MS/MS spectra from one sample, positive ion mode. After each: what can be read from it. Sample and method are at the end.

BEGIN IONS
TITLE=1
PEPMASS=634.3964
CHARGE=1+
107.085 2
121.102 3
127.039 2
131.086 6 C10H11+
133.101 3
140.107 2
145.100 2
147.117 5 C11H15+
149.096 14 C10H13O+
157.101 8 C12H13+
159.117 3
163.112 5 C11H15O+
171.117 2
253.195 45 C19H25+
254.198 9
271.206 16 C19H27O+
272.209 4
433.258 11 C25H37O6+
434.259 3
545.346 16 C32H49O7+
546.350 6
556.363 7 C33H50NO6+
557.360 3
574.375 100 C33H52NO7+
575.378 32
576.379 8
616.383 7 C35H54NO8+
617.389 4
634.396 36 C35H56NO9+ precursor
END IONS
C35H56NO9+; most likely C35H55NO9 as [M+H]+. No structure assigned. Class: Steroids and steroid derivatives. Retention time: 3.4 min.
Ranked candidates for C35H55NO9 [M+H]+: CC(=O)OC1CC(C)CNC12OC1CC3C4CC=C5CC(OC6OC(CO)C(O)C(O)C6O)CCC5(C)C4CCC3(C)C1C2C (in silico) (19%); none of these (81%)

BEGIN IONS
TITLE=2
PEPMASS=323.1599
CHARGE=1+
117.034 8 C8H5O+
145.029 43 C9H5O2+
146.032 5
149.059 5 C9H9O2+
177.054 100 C10H9O3+
178.058 16
END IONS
C16H23N2O5+; most likely C16H22N2O5 as [M+H]+. No structure assigned. Class: Cinnamic acids and derivatives. Retention time: 2.1 min.
Ranked candidates for C16H22N2O5 [M+H]+: Feruloyl lysine, COc1cc(C=CC(=O)NCCCCC(N)C(=O)O)ccc1O (in silico) (12%); COc1cc(C=CC(=O)NC(CCCCN)C(=O)O)ccc1O (in silico) (3%); none of these (85%)

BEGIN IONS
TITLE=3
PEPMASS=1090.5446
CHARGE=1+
97.029 9 C5H5O2+
115.039 13 C5H7O3+
121.101 6 C9H13+
127.040 16 C6H7O3+
131.086 17 C10H11+
133.050 13 C5H9O4+
145.050 38 C6H9O4+
145.101 8 C11H13+
147.116 8 C11H15+
149.096 25 C10H13O+
159.117 7 C12H15+
162.127 8 C11H16N+
163.060 31 C6H11O5+
163.111 14 C11H15O+
166.122 14 C10H16NO+
180.138 9 C11H18NO+
241.071 9 C11H13O6+
253.194 67 C19H25+
254.198 19
271.205 27 C19H27O+
295.102 7 C11H19O9+
325.112 6 C12H21O10+
365.282 11 C26H37O+
377.282 8 C27H37O+
383.292 8 C26H39O2+
394.309 22 C27H40NO+
395.309 8
412.320 18 C27H42NO2+
436.316 6
574.373 9
1012.514 6 C50H78NO20+
1030.523 100 C50H80NO21+
1031.529 51
1032.531 20
1072.539 9 C52H82NO22+
1090.542 47 C52H84NO23+ precursor
END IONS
C52H84NO23+; most likely C52H83NO23 as [M+H]+. No structure assigned. Class: Steroids and steroid derivatives. Retention time: 3.4 min.
Ranked candidates for C52H83NO23 [M+H]+: CC(=O)OC1CC(C)CNC12OC1CC3C4CC=C5CC(OC6OC(CO)C(OC7OC(CO)C(O)C(OC8OCC(O)C(O)C8O)C7OC7OC(CO)C(O)C(O)C7O)C(O)C6O)CCC5(C)C4CCC3(C)C1C2C (in silico) (21%); none of these (79%)

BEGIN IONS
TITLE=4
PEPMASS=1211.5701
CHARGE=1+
125.095 3
127.038 4
133.050 4
145.050 8 C6H9O4+
163.061 9 C6H11O5+
167.105 2
181.119 2
211.149 3
213.163 3
251.180 2
253.190 4
255.213 5 C19H27+
259.080 4
271.207 7 C19H27O+
273.222 4 C19H29O+
295.101 5 C11H19O9+
381.315 9 C27H41O+
382.319 2
395.290 10
396.288 3
397.309 5 C27H41O2+
399.322 9
413.304 100 C27H41O3+
414.307 31
415.313 7
417.332 5
543.363 3
575.355 12
576.359 6
707.392 3
737.403 6
END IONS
The ion is C56H91O28+. Class: Steroids and steroid derivatives. Retention time: 3.3 min.

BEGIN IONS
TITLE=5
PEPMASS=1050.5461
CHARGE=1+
112.077 12 C6H10NO+
115.039 6 C5H7O3+
124.112 4 C8H14N+
127.040 6 C6H7O3+
131.087 4
133.052 4
140.108 3
142.124 3
145.050 16 C6H9O4+
159.114 3
161.133 5 C12H17+
163.060 14 C6H11O5+
253.193 5 C19H25+
255.211 15 C19H27+
256.215 3
259.081 4 C11H15O7+
271.202 3
273.221 11 C19H29O+
274.221 5
295.102 3
325.114 3
396.323 4
397.314 3
414.334 10
432.351 9 C27H46NO3+
435.270 3
576.388 6
577.391 4
594.403 3
1030.524 9
1031.537 4
1032.538 100 C50H82NO21+
1033.542 47
1034.543 15
1035.546 4
1050.547 8 C50H84NO22+ precursor
END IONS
C50H84NO22+; most likely C50H83NO22 as [M+H]+. No structure assigned. Class: Steroids and steroid derivatives. Retention time: 3.0 min.
Ranked candidates for C50H83NO22 [M+H]+: Lycoperoside H, CC1CNC2C(C)C3C(CC4C5CCC6CC(OC7OC(CO)C(OC8OC(CO)C(O)C(OC9OCC(O)C(O)C9O)C8OC8OC(CO)C(O)C(O)C8O)C(O)C7O)CCC6(C)C5CCC43C)OC2(O)C1 (18%); CC1CNC2(OC3CC4C5CCC6CC(OC7OC(CO)C(OC8OC(CO)C(O)C(OC9OCC(O)C(O)C9O)C8OC8OC(CO)C(O)C(O)C8O)C(O)C7O)CCC6(C)C5CCC4(C)C3C2C)C(O)C1 (in silico) (15%); none of these (67%)

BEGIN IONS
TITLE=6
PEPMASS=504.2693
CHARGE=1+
100.077 6
137.060 6 C8H9O2+
147.042 5
153.053 12
175.039 11 C10H7O3+
176.039 6
193.049 7 C10H9O4+
207.065 50 C11H11O4+
208.068 7
222.112 54 C12H16NO3+
223.114 6
236.129 6 C13H18NO3+
250.108 8 C13H16NO4+
252.122 56 C13H18NO4+
253.126 12
266.142 11
293.186 5 C16H25N2O3+
310.213 11 C16H28N3O3+
323.195 7 C17H27N2O4+
351.108 4
486.259 5 C26H36N3O6+
488.247 4
504.269 100 C26H38N3O7+ precursor
END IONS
C26H38N3O7+; most likely C26H37N3O7 as [M+H]+. No structure assigned. Class: Phenols. Retention time: 2.5 min.
Ranked candidates for C26H37N3O7 [M+H]+: COc1cc(CCC(=O)NCCCCNCCCNC(=O)CCc2ccc(O)c(O)c2)cc(O)c1O (in silico) (8%); COc1c(O)ccc(CCC(=O)NCCCCNCCCNC(=O)CCc2ccc(O)c(O)c2)c1O (in silico) (3%); COc1cc(CCC(=O)NCCCNCCCCNC(=O)CCc2ccc(O)c(O)c2)cc(O)c1O (in silico) (3%); none of these (86%)

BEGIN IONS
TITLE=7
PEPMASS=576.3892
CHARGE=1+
97.028 1 C5H5O2+
107.086 1 C8H11+
114.092 2 C6H12NO+
121.102 1 C9H13+
124.113 1 C8H14N+
126.127 1 C8H16N+
127.040 1 C6H7O3+
133.101 1 C10H13+
143.085 1 C11H11+
145.050 1 C6H9O4+
147.116 1 C11H15+
157.101 3 C12H13+
159.117 1 C12H15+
161.131 1 C12H17+
163.057 1
253.195 10 C19H25+
254.198 2
271.205 3 C19H27O+
272.208 1
414.335 1 C27H44NO2+
433.257 2 C25H37O6+
472.341 1 C29H46NO4+
473.342 1
558.378 6 C33H52NO6+
559.378 2
560.385 1
574.375 2
576.390 100 C33H54NO7+ precursor
END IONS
The ion is C33H54NO7+. Class: Steroids and steroid derivatives. Retention time: 3.4 min.

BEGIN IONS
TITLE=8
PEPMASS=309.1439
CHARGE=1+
117.033 6 C8H5O+
130.087 20 C6H12NO2+
135.044 9 C8H7O2+
145.027 12
146.033 5
147.114 21 C6H15N2O2+
157.077 5
163.039 100 C9H7O3+
164.042 10
END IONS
C15H20N2O5, [M+H]+: Caffeoyl lysine or an isomer (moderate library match). NC(CCCCNC(=O)C=Cc1ccc(O)c(O)c1)C(=O)O. Retention time: 0.7 min.

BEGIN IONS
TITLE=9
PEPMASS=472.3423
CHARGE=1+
121.102 4 C9H13+
131.085 3
147.119 3
149.096 14 C10H13O+
157.101 4
159.117 2
162.128 2
163.111 5 C11H15O+
166.122 3
211.148 3
253.195 21 C19H25+
254.197 6
271.206 50 C19H27O+
272.209 8
273.218 2
355.261 3
383.293 23 C26H39O2+
384.297 6
394.310 8 C27H40NO+
395.303 3
412.320 100 C27H42NO2+
413.324 27
414.329 7
454.330 10 C29H44NO3+
455.332 3
472.343 38 C29H46NO4+ precursor
END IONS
The ion is C29H46NO4+. Class: Steroids and steroid derivatives. Retention time: 3.4 min.

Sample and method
Sample origin: Solanum lycopersicum
Acquired on: maXis
Preparation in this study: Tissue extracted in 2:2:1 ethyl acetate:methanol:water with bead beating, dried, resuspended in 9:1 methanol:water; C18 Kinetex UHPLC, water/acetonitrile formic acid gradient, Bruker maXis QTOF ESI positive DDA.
This injection: method: maXis QTOF, C18, positive mode; material: petiole
Title: 3D Nightshade MaXis
